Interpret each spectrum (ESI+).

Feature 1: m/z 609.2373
ion at 565.2473, 100 = C23H42NaO14+ (loss of CO2)
ion at 609.2371, 79 = C24H42NaO16+ (precursor)
ion at 523.2374, 24 = C21H40NaO13+ (loss of C3H2O3)
ion at 403.1952, 9
ion at 199.1303, 4 = C9H20NaO3+
Annotation: Likely formula C24H42O16 ([M+Na]+, ion C24H42NaO16+). Estimated probability 0.95. Observed at 152 s.

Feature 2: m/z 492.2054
ion at 181.0861, 100 = C10H13O3+
ion at 123.0441, 95 = C7H7O2+
ion at 105.0337, 69 = C7H5O+
ion at 345.1861, 69
ion at 163.0758, 28 = C10H11O2+
ion at 162.0223, 22
ion at 85.0287, 11 = C4H5O2+
ion at 242.1566, 11
ion at 97.0286, 9 = C5H5O2+
ion at 79.0545, 9 = C6H7+
ion at 115.0386, 8 = C5H7O3+
ion at 145.0498, 8 = C6H9O4+
ion at 104.1071, 8
ion at 123.1171, 8 = C9H15+
Annotation: Likely formula C21H30O12 ([M+NH4]+, ion C21H34NO12+). Estimated probability 0.97. Observed at 151 s.

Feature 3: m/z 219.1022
ion at 219.1021, 100 = C13H15O3+ (precursor)
ion at 189.0913, 100 = C12H13O2+ (loss of CH2O)
ion at 201.0912, 41 = C13H13O2+ (loss of H2O)
ion at 174.0679, 38 = C11H10O2+•
ion at 159.0809, 23 = C11H11O+ (loss of C2H4O2)
ion at 131.0857, 22 = C10H11+ (loss of C3H4O3)
ion at 157.0652, 16 = C11H9O+ (loss of C2H6O2)
ion at 141.0699, 14 = C11H9+ (loss of C2H6O3)
ion at 186.0676, 12 = C12H10O2+•
ion at 129.0700, 11 = C10H9+ (loss of C3H6O3)
ion at 169.0651, 10 = C12H9O+ (loss of CH6O2)
ion at 191.1071, 9 = C12H15O2+ (loss of CO)
ion at 175.0759, 8 = C11H11O2+ (loss of C2H4O)
ion at 158.0728, 8
Annotation: Composition C13H15O3+; not identified further. Estimated probability 1.00. Observed at 147 s.

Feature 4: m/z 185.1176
ion at 97.0649, 100 = C6H9O+ (loss of C4H8O2)
ion at 139.1118, 28 = C9H15O+ (loss of CH2O2)
ion at 84.9599, 20
ion at 185.1176, 16 = C10H17O3+ (precursor)
ion at 121.1013, 14 = C9H13+ (loss of CH2O2 + H2O)
ion at 111.0442, 7 = C6H7O2+ (loss of C4H10O)
ion at 162.0074, 6
ion at 81.0701, 6 = C6H9+ (loss of C4H8O3)
ion at 123.1169, 6 = C9H15+ (loss of CH2O3)
ion at 143.9970, 4
ion at 167.1068, 4 = C10H15O2+ (loss of H2O)
Annotation: Composition C10H17O3+; not identified further. Estimated probability 1.00. Observed at 156 s.

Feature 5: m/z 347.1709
ion at 185.1174, 100 = C10H17O3+ (loss of C6H10O5)
ion at 97.0649, 50 = C6H9O+
ion at 139.1118, 17 = C9H15O+
ion at 167.1064, 5 = C10H15O2+ (loss of C6H12O6)
ion at 121.1013, 5 = C9H13+
Annotation: Ion formula probably C16H27O8+. Estimated probability 0.60. Observed at 156 s.
Structure candidates for C16H26O8 [M+H]+, most likely first: 0.09 nepetaside, CC1COC(=O)C2C(C)C(OC3OC(CO)C(O)C(O)C3O)CC12; 0.03 CC1CCC2C(COC3OC(CO)C(O)C(O)C3O)COC(=O)C12; 0.88 not listed

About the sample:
Organism: Cucumis melo
MS platform: Q Exactive
Time: 5 days
Treatment: uninoculated control
Material: root, middle section
Data set: bacterized roots
MassIVE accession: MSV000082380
